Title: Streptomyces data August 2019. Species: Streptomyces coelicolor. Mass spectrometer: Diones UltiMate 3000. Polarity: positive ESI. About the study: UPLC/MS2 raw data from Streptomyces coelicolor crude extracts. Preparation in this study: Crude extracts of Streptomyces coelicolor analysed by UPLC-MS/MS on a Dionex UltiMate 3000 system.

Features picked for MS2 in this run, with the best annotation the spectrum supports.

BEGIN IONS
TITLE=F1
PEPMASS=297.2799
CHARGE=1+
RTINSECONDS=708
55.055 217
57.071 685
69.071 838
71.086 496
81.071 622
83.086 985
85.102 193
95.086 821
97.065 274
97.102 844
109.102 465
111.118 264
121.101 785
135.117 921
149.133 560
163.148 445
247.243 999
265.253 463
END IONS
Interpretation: Ion formula C19H37O2+; adduct and structure open. Class: Fatty Acyls.
Peaks:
55.055: C4H7+
57.071: C4H9+
69.071: C5H9+
71.086: C5H11+
81.071: C6H9+
83.086: C6H11+
85.102: C6H13+
95.086: C7H11+
97.065: C6H9O+
97.102: C7H13+
109.102: C8H13+
111.118: C8H15+
121.101: C9H13+
135.117: C10H15+
149.133: C11H17+
163.148: C12H19+
247.243: C18H31+
265.253: C18H33O+

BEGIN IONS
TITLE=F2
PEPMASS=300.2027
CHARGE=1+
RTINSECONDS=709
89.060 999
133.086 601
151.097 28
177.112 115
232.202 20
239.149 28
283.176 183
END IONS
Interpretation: Best structure, with high confidence: Hexaethylene glycol, OCCOCCOCCOCCOCCOCCO (C12H26O7, [M+NH4]+). Class: Organooxygen compounds.
Peaks:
89.060: C4H9O2+ (piece *CCOCCO)
133.086: C6H13O3+ (piece *CCOCCOCCO)
283.176: C12H27O7+
Possible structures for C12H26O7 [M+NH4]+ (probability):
Hexaethylene glycol, OCCOCCOCCOCCOCCOCCO, p=0.94
not listed, p=0.06

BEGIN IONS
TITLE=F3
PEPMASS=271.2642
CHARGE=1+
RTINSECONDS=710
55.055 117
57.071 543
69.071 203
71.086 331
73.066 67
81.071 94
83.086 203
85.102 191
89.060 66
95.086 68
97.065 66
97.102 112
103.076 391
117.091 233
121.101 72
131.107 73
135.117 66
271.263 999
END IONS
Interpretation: Ion C17H35O2+, likely [M+H]+ of C17H34O2; structure open. Class: Fatty Acyls.
Peaks:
55.055: C4H7+
57.071: C4H9+
69.071: C5H9+
71.086: C5H11+
73.066: C4H9O+
81.071: C6H9+
83.086: C6H11+
85.102: C6H13+
95.086: C7H11+
97.065: C6H9O+
97.102: C7H13+
103.076: C5H11O2+
117.091: C6H13O2+
121.101: C9H13+
131.107: C7H15O2+
135.117: C10H15+
271.263: C17H35O2+ (precursor)
Possible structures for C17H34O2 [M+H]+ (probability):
Methyl hexadecanoate, CCCCCCCCCCCCCCCC(=O)OC, p=0.38
not listed, p=0.62

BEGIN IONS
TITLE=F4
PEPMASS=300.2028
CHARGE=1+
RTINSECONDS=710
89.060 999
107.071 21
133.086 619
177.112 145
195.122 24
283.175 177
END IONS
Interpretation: Best structure, with high confidence: Hexaethylene glycol, OCCOCCOCCOCCOCCOCCO (C12H26O7, [M+NH4]+). Class: Organooxygen compounds.
Peaks:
89.060: C4H9O2+ (piece *CCOCCO)
133.086: C6H13O3+ (piece *CCOCCOCCO)
Possible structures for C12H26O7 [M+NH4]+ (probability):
Hexaethylene glycol, OCCOCCOCCOCCOCCOCCO, p=0.94
not listed, p=0.06

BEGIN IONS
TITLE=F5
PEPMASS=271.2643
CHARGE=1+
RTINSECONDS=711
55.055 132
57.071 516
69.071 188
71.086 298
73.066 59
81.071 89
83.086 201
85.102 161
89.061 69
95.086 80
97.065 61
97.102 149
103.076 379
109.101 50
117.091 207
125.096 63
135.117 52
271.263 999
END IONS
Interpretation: Ion C17H35O2+, likely [M+H]+ of C17H34O2; structure open. Class: Fatty Acyls.
Peaks:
55.055: C4H7+
57.071: C4H9+
69.071: C5H9+
71.086: C5H11+
73.066: C4H9O+
81.071: C6H9+
83.086: C6H11+
85.102: C6H13+
95.086: C7H11+
97.065: C6H9O+
97.102: C7H13+
103.076: C5H11O2+
109.101: C8H13+
117.091: C6H13O2+
125.096: C8H13O+
135.117: C10H15+
271.263: C17H35O2+ (precursor)
Possible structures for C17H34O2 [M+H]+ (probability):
Methyl hexadecanoate, CCCCCCCCCCCCCCCC(=O)OC, p=0.38
not listed, p=0.62

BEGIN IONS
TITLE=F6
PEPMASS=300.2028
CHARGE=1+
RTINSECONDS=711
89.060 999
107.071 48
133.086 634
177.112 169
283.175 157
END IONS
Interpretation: Best structure, with high confidence: Hexaethylene glycol, OCCOCCOCCOCCOCCOCCO (C12H26O7, [M+NH4]+). Class: Organooxygen compounds.
Peaks:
89.060: C4H9O2+ (piece *CCOCCO)
107.071: C4H11O3+ (piece *OCCOCCO)
133.086: C6H13O3+ (piece *CCOCCOCCO)
Possible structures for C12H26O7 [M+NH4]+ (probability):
Hexaethylene glycol, OCCOCCOCCOCCOCCOCCO, p=0.94
not listed, p=0.06

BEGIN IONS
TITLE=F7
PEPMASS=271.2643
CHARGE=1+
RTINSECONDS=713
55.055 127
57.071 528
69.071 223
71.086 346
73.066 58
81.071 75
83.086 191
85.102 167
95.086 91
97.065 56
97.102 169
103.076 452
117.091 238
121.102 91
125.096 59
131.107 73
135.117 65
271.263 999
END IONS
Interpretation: Ion C17H35O2+, likely [M+H]+ of C17H34O2; structure open. Class: Fatty Acyls.
Peaks:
55.055: C4H7+
57.071: C4H9+
69.071: C5H9+
71.086: C5H11+
73.066: C4H9O+
81.071: C6H9+
83.086: C6H11+
85.102: C6H13+
95.086: C7H11+
97.065: C6H9O+
97.102: C7H13+
103.076: C5H11O2+
117.091: C6H13O2+
121.102: C9H13+
125.096: C8H13O+
131.107: C7H15O2+
135.117: C10H15+
271.263: C17H35O2+ (precursor)
Possible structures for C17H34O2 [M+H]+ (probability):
Methyl hexadecanoate, CCCCCCCCCCCCCCCC(=O)OC, p=0.38
not listed, p=0.62

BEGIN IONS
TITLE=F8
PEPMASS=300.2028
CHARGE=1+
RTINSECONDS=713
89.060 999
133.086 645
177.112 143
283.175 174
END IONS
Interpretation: Best structure, with high confidence: Hexaethylene glycol, OCCOCCOCCOCCOCCOCCO (C12H26O7, [M+NH4]+). Class: Organooxygen compounds.
Peaks:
89.060: C4H9O2+ (piece *CCOCCO)
133.086: C6H13O3+ (piece *CCOCCOCCO)
Possible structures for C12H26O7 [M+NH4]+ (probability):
Hexaethylene glycol, OCCOCCOCCOCCOCCOCCO, p=0.95
not listed, p=0.05

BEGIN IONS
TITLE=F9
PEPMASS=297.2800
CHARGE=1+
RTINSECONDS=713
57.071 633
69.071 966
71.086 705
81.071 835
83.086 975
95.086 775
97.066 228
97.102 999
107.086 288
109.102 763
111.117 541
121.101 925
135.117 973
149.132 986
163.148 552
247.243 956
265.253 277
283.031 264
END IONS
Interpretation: Ion formula C19H37O2+; adduct and structure open. Class: Fatty Acyls.
Peaks:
57.071: C4H9+
69.071: C5H9+
71.086: C5H11+
81.071: C6H9+
83.086: C6H11+
95.086: C7H11+
97.066: C6H9O+
97.102: C7H13+
107.086: C8H11+
109.102: C8H13+
111.117: C8H15+
121.101: C9H13+
135.117: C10H15+
149.132: C11H17+
247.243: C18H31+

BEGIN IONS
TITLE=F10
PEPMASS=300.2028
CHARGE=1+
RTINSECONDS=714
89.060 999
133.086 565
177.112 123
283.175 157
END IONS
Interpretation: Best structure, with high confidence: Hexaethylene glycol, OCCOCCOCCOCCOCCOCCO (C12H26O7, [M+NH4]+). Class: Organooxygen compounds.
Peaks:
89.060: C4H9O2+ (piece *CCOCCO)
133.086: C6H13O3+ (piece *CCOCCOCCO)
Possible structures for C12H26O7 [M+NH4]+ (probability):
Hexaethylene glycol, OCCOCCOCCOCCOCCOCCO, p=0.94
not listed, p=0.06

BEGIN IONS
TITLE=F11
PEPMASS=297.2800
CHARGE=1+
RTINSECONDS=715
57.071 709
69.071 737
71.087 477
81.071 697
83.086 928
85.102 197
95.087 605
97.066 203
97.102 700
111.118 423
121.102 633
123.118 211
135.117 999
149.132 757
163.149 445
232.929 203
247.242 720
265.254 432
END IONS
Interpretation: Ion formula C19H37O2+; adduct and structure open.
Peaks:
57.071: C4H9+
69.071: C5H9+
71.087: C5H11+
81.071: C6H9+
83.086: C6H11+
85.102: C6H13+
95.087: C7H11+
97.066: C6H9O+
97.102: C7H13+
111.118: C8H15+
121.102: C9H13+
123.118: C9H15+
135.117: C10H15+
149.132: C11H17+
163.149: C12H19+
265.254: C18H33O+

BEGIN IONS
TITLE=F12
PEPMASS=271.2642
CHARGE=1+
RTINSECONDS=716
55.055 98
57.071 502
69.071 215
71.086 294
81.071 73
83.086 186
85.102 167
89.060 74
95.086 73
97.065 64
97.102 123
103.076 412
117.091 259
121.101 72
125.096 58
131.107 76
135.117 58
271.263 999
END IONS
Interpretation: Ion C17H35O2+, likely [M+H]+ of C17H34O2; structure open.
Peaks:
55.055: C4H7+
57.071: C4H9+
69.071: C5H9+
71.086: C5H11+
81.071: C6H9+
83.086: C6H11+
85.102: C6H13+
95.086: C7H11+
97.065: C6H9O+
97.102: C7H13+
103.076: C5H11O2+
117.091: C6H13O2+
121.101: C9H13+
125.096: C8H13O+
131.107: C7H15O2+
135.117: C10H15+
271.263: C17H35O2+ (precursor)
Possible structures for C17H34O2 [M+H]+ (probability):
Methyl hexadecanoate, CCCCCCCCCCCCCCCC(=O)OC, p=0.38
not listed, p=0.62

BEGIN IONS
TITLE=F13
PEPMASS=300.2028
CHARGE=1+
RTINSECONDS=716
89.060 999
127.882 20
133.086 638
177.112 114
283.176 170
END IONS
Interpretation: Best structure, with high confidence: Hexaethylene glycol, OCCOCCOCCOCCOCCOCCO (C12H26O7, [M+NH4]+). Class: Organooxygen compounds.
Peaks:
89.060: C4H9O2+ (piece *CCOCCO)
133.086: C6H13O3+ (piece *CCOCCOCCO)
Possible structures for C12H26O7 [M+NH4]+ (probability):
Hexaethylene glycol, OCCOCCOCCOCCOCCOCCO, p=0.94
not listed, p=0.06

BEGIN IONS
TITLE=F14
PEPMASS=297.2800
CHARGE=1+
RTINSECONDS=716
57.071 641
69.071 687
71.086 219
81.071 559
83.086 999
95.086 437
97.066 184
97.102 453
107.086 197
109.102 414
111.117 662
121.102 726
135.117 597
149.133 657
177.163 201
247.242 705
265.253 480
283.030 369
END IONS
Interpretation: Ion formula C19H37O2+; adduct and structure open. Class: Fatty Acyls.
Peaks:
57.071: C4H9+
69.071: C5H9+
71.086: C5H11+
81.071: C6H9+
83.086: C6H11+
95.086: C7H11+
97.066: C6H9O+
97.102: C7H13+
107.086: C8H11+
109.102: C8H13+
111.117: C8H15+
121.102: C9H13+
135.117: C10H15+
149.133: C11H17+

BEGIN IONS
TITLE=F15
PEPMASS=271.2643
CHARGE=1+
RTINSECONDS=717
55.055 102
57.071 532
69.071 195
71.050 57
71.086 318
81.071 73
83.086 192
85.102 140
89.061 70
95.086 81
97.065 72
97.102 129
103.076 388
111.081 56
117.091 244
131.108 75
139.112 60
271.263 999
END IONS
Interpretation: Ion C17H35O2+, likely [M+H]+ of C17H34O2; structure open. Class: Fatty Acyls.
Peaks:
55.055: C4H7+
57.071: C4H9+
69.071: C5H9+
71.050: C4H7O+
71.086: C5H11+
81.071: C6H9+
83.086: C6H11+
85.102: C6H13+
95.086: C7H11+
97.065: C6H9O+
97.102: C7H13+
103.076: C5H11O2+
111.081: C7H11O+
117.091: C6H13O2+
131.108: C7H15O2+
139.112: C9H15O+
271.263: C17H35O2+ (precursor)
Possible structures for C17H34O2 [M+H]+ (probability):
Methyl hexadecanoate, CCCCCCCCCCCCCCCC(=O)OC, p=0.38
not listed, p=0.62

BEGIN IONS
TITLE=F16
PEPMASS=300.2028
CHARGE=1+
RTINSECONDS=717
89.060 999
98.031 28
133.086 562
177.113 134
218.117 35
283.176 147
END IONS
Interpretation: Best structure, with high confidence: Hexaethylene glycol, OCCOCCOCCOCCOCCOCCO (C12H26O7, [M+NH4]+).
Peaks:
89.060: C4H9O2+ (piece *CCOCCO)
133.086: C6H13O3+ (piece *CCOCCOCCO)
Possible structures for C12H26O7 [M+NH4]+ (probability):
Hexaethylene glycol, OCCOCCOCCOCCOCCOCCO, p=0.94
not listed, p=0.06

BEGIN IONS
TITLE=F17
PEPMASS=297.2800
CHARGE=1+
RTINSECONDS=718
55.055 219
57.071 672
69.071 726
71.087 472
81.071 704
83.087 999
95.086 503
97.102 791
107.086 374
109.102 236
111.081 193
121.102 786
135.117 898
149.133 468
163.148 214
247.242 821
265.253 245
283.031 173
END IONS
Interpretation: Ion formula C19H37O2+; adduct and structure open. Class: Fatty Acyls.
Peaks:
55.055: C4H7+
57.071: C4H9+
69.071: C5H9+
71.087: C5H11+
81.071: C6H9+
83.087: C6H11+
95.086: C7H11+
97.102: C7H13+
107.086: C8H11+
109.102: C8H13+
111.081: C7H11O+
121.102: C9H13+
135.117: C10H15+
149.133: C11H17+
163.148: C12H19+
265.253: C18H33O+

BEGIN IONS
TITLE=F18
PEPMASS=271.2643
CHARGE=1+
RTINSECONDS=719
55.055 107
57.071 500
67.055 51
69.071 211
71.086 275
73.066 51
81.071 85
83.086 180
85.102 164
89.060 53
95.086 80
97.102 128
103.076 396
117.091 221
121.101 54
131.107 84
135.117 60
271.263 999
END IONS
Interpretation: Ion C17H35O2+, likely [M+H]+ of C17H34O2; structure open. Class: Fatty Acyls.
Peaks:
55.055: C4H7+
57.071: C4H9+
67.055: C5H7+
69.071: C5H9+
71.086: C5H11+
73.066: C4H9O+
81.071: C6H9+
83.086: C6H11+
85.102: C6H13+
95.086: C7H11+
97.102: C7H13+
103.076: C5H11O2+
117.091: C6H13O2+
121.101: C9H13+
131.107: C7H15O2+
135.117: C10H15+
271.263: C17H35O2+ (precursor)
Possible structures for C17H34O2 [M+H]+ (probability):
Methyl hexadecanoate, CCCCCCCCCCCCCCCC(=O)OC, p=0.38
not listed, p=0.62

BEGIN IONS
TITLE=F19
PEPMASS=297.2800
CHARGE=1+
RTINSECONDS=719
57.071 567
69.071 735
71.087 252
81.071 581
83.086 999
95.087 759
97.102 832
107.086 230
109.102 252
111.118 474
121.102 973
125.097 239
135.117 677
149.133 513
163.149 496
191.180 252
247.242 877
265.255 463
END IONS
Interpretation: Ion formula C19H37O2+; adduct and structure open. Class: Fatty Acyls.
Peaks:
57.071: C4H9+
69.071: C5H9+
71.087: C5H11+
81.071: C6H9+
83.086: C6H11+
95.087: C7H11+
97.102: C7H13+
107.086: C8H11+
109.102: C8H13+
111.118: C8H15+
121.102: C9H13+
125.097: C8H13O+
135.117: C10H15+
149.133: C11H17+
163.149: C12H19+
265.255: C18H33O+

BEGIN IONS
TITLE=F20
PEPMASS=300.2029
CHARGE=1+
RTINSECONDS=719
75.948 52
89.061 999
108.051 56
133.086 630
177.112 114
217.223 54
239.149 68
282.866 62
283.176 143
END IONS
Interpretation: Best structure, with high confidence: Hexaethylene glycol, OCCOCCOCCOCCOCCOCCO (C12H26O7, [M+NH4]+). Class: Organooxygen compounds.
Peaks:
89.061: C4H9O2+ (piece *CCOCCO)
133.086: C6H13O3+ (piece *CCOCCOCCO)
Possible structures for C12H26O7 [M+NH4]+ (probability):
Hexaethylene glycol, OCCOCCOCCOCCOCCOCCO, p=0.93
not listed, p=0.07
